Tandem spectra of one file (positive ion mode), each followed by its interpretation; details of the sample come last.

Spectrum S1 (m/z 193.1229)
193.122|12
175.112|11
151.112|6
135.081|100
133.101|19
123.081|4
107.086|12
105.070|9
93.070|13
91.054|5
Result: The ion is C12H17O2+. Estimated probability 1.00. RT = 2.1 min

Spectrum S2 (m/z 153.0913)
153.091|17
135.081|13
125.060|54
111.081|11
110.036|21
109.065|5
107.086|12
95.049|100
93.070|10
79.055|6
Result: The ion is C9H13O2+. Estimated probability 1.00. RT = 2.2 min

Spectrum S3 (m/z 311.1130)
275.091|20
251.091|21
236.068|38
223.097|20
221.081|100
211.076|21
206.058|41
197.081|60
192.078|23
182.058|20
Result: Fragments: 251.091 C13H15O5+, 221.081 C12H13O4+, 211.076 C14H11O2+, 197.081 C10H13O4+. The ion is C15H19O7+. Estimated probability 0.99. RT = 2.2 min

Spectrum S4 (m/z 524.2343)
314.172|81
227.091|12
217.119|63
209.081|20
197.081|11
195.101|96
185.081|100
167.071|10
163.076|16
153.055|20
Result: Assigned ions: 209.081 C11H13O4+, 195.101 C11H15O3+, 185.081 C9H13O4+. Ion C22H38NO13+, likely [M+NH4]+ of C22H34O13; structure open. Likely class: Organooxygen compounds. Estimated probability 0.92. RT = 2.2 min

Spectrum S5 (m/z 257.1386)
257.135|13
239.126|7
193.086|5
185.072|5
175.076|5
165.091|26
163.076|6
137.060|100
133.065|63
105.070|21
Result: The ion is C13H21O5+. Likely class: Phenol ethers. Estimated probability 1.00. RT = 2.2 min

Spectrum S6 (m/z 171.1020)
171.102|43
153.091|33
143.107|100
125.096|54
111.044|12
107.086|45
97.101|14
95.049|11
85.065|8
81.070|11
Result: The ion is C9H15O3+. Estimated probability 1.00. RT = 2.2 min

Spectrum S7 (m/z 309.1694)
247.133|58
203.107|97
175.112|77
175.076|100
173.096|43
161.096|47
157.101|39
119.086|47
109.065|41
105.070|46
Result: Main product ions: 247.133 C15H19O3+, 203.107 C13H15O2+, 175.112 C12H15O+, 175.076 C11H11O2+. The ion is C17H25O5+. Estimated probability 0.97. RT = 2.2 min

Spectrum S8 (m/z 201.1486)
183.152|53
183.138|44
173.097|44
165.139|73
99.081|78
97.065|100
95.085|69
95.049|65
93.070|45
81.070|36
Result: Peaks explained: 99.081 C6H11O+, 97.065 C6H9O+, 95.085 C7H11+. Ion C11H21O3+, likely [M+H]+ of C11H20O3; structure open. Estimated probability 0.94. RT = 2.2 min

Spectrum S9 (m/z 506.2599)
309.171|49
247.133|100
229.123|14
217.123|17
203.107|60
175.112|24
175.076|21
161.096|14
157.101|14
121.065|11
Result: Ion C23H40NO11+, likely [M+NH4]+ of C23H36O11; structure open. Estimated probability 0.92. RT = 2.2 min

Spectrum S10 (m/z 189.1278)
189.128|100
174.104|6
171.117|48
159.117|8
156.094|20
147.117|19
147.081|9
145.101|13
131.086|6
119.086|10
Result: The ion is C13H17O+. Estimated probability 1.00. RT = 2.3 min

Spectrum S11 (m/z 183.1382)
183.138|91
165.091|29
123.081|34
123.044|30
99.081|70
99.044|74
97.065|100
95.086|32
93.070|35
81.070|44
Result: The ion is C11H19O2+. Estimated probability 1.00. RT = 2.3 min

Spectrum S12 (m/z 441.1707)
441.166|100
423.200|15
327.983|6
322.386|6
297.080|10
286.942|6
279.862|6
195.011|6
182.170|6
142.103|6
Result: Unknown. RT = 2.3 min

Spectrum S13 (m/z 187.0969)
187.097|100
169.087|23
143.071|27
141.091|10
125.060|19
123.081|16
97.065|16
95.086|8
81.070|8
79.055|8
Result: The ion is C9H15O4+. Estimated probability 1.00. RT = 2.3 min

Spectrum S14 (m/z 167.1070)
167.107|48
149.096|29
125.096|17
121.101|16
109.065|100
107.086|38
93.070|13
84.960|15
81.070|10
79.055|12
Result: The ion is C10H15O2+. Estimated probability 1.00. RT = 2.3 min

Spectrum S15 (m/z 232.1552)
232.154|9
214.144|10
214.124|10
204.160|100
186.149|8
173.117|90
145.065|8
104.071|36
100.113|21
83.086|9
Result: Peaks explained: 204.160 C10H22NO3+, 173.117 C9H17O3+. The ion is C11H22NO4+. Estimated probability 0.99. RT = 2.3 min

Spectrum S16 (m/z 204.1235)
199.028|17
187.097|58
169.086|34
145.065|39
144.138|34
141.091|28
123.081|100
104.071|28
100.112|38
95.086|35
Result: Main product ions: 187.097 C9H15O4+, 123.081 C8H11O+. The ion is C9H18NO4+. Estimated probability 1.00. RT = 2.3 min

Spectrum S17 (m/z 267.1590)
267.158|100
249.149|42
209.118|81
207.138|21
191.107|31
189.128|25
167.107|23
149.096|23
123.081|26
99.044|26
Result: No annotation. RT = 2.3 min

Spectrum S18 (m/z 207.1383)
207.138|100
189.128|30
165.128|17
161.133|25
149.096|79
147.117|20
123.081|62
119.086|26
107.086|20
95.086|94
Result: The ion is C13H19O2+. Estimated probability 1.00. RT = 2.3 min

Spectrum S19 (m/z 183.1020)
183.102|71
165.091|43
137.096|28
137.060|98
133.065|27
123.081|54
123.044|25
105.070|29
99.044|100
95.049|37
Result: The ion is C10H15O3+. Estimated probability 1.00. RT = 2.3 min

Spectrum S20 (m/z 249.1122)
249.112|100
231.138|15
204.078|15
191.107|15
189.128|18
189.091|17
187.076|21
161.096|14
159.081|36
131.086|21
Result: Fragment formulas: 191.107 C12H15O2+, 189.091 C12H13O2+, 187.076 C12H11O2+, 161.096 C11H13O+, 159.081 C11H11O+, 131.086 C10H11+. The ion is C14H17O4+. Estimated probability 1.00. RT = 2.4 min

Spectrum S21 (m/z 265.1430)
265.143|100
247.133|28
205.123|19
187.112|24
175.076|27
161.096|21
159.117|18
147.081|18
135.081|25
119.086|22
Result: Fragments: 247.133 C15H19O3+, 205.123 C13H17O2+, 187.112 C13H15O+, 175.076 C11H11O2+, 161.096 C11H13O+, 119.086 C9H11+. The ion is C15H21O4+. Estimated probability 1.00. RT = 2.4 min

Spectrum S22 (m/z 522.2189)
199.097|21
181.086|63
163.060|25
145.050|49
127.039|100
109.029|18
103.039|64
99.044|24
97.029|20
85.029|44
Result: Ion C22H36NO13+, likely [M+NH4]+ of C22H32O13; structure open. Estimated probability 0.99. RT = 2.4 min

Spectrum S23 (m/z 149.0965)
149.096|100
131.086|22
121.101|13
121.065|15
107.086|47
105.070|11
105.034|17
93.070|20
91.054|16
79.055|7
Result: The ion is C10H13O+. Estimated probability 1.00. Possibly an in-source product of S18. RT = 2.4 min

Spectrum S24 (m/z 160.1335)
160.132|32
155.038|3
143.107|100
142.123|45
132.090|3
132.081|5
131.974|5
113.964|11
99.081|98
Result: The ion is C8H18NO2+. Estimated probability 1.00. RT = 2.4 min

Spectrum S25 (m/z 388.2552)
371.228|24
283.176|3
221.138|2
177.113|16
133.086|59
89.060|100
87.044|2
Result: Fragments: 371.228 C16H35O9+, 177.113 C8H17O4+, 133.086 C6H13O3+, 89.060 C4H9O2+. C16H34O9, seen as [M+NH4]+; assigned to Octaethylene glycol, OCCOCCOCCOCCOCCOCCOCCOCCO. Likely class: Organooxygen compounds. Estimated probability 0.91. RT = 2.4 min.
Structure candidates for C16H34O9 [M+NH4]+, most likely first: 91% Octaethylene glycol, OCCOCCOCCOCCOCCOCCOCCOCCO; 9% not listed

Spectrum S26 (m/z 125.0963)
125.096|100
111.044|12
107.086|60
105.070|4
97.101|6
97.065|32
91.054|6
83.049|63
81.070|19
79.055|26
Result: Assigned ions: 107.086 C8H11+, 97.065 C6H9O+, 83.049 C5H7O+, 79.055 C6H7+. The ion is C8H13O+. Likely class: Organooxygen compounds. May be an in-source fragment. Estimated probability 1.00. RT = 2.4 min

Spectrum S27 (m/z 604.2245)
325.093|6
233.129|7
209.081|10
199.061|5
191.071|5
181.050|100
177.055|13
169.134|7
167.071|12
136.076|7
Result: Assigned ions: 181.050 C9H9O4+, 177.055 C10H9O3+, 167.071 C9H11O3+. Ion C26H38NO15+, likely [M+NH4]+ of C26H34O15; structure open. Likely class: Tannins. Estimated probability 0.95. RT = 2.5 min.
Structure candidates for C26H34O15 [M+NH4]+, most likely first: 45% COc1cc(C(=O)OCC2OC(OC(CO)C(O)c3cc(OC)c(O)c(OC)c3)C(O)C(O)C2O)cc(OC)c1O; 10% COc1cc(C(=O)OCC2OC(Oc3c(OC)cc(C(O)C(O)CO)cc3OC)C(O)C(O)C2O)cc(OC)c1O (in silico); 45% not listed

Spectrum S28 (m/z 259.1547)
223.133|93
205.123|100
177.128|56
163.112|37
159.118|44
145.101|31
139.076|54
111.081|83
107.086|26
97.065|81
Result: The ion is C13H23O5+. Estimated probability 0.99. RT = 2.5 min

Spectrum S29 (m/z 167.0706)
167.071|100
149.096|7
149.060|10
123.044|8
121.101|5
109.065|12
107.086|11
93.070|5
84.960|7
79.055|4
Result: The ion is C9H11O3+. Estimated probability 1.00. RT = 2.5 min

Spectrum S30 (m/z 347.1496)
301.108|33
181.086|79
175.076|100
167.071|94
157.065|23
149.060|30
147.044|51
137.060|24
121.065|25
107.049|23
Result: Main product ions: 181.086 C10H13O3+, 175.076 C11H11O2+, 167.071 C9H11O3+, 147.044 C9H7O2+. The ion is C19H23O6+. Estimated probability 1.00. RT = 2.5 min

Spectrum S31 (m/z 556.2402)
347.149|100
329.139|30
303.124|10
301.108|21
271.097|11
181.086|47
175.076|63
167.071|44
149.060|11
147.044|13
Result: Ion C26H38NO12+, likely [M+NH4]+ of C26H34O12; structure open. Likely class: 2-arylbenzofuran flavonoids. Estimated probability 0.97. RT = 2.5 min

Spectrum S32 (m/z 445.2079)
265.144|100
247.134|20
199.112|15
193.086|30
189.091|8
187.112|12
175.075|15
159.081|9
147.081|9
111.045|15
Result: C21H32O10, [M+H]+: CC(C=CC1(O)C2(C)COC1(C)CC(OC1OC(CO)C(O)C(O)C1O)C2)=CC(=O)O or an isomer (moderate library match). Belongs to Lipids and lipid-like molecules / Prenol lipids. RT = 2.5 min

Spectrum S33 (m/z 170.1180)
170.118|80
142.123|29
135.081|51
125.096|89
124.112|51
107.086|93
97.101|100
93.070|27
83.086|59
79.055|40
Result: Fragments: 142.123 C8H16NO+, 124.112 C8H14N+, 107.086 C8H11+, 97.101 C7H13+, 83.086 C6H11+, 79.055 C6H7+. The ion is C9H16NO2+. Estimated probability 1.00. RT = 2.5 min.
Structure candidates for C9H17NO3 [M+H-H2O]+, most likely first: 10% 9-amino-9-oxononanoic acid, NC(=O)CCCCCCCC(=O)O; 90% not listed

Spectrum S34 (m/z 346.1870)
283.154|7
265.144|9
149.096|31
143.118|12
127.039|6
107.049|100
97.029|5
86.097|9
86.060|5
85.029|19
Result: The ion is C16H28NO7+. Estimated probability 1.00. RT = 2.5 min

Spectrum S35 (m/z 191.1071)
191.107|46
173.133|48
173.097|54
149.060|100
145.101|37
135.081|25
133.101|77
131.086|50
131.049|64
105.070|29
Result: The ion is C12H15O2+. Estimated probability 1.00. RT = 2.6 min

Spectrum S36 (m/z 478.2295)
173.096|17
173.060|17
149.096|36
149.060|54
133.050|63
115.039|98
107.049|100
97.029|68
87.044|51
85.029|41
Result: [M+NH4]+ of C21H32O11; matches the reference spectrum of CC(CCc1ccc(O)cc1)OC1OC(COC2OCC(O)(CO)C2O)C(O)C(O)C1O. No standard was run, so an isomer is possible. Belongs to Fatty Acyls. RT = 2.6 min

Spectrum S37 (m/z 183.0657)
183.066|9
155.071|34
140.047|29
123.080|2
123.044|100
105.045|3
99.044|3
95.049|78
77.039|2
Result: C9H10O4, seen as [M+H]+. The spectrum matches Syringaldehyde, COc1cc(C=O)cc(OC)c1O (MSI level 2). Compound class: Benzenoids > Phenols. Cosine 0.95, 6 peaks. RT = 2.6 min

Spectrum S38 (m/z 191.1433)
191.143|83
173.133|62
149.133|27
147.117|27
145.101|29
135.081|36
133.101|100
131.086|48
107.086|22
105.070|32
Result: Fragment formulas: 173.133 C13H17+, 133.101 C10H13+. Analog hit: b-Caryophyllene oxide | C=C1CCC2OC2(C)CCC2C1CC2(C)C | [M+H]+ | delta -30.0470 | -C2H6. Formula C13H18O, [M+H]+. The scaffold is a hypothesis. RT = 2.6 min

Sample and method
Study organism: Homo sapiens
Instrument: Q Exactive
Setting: house
Extract: ethanol
Material: surface swab
Data set: Homechem LCMS data
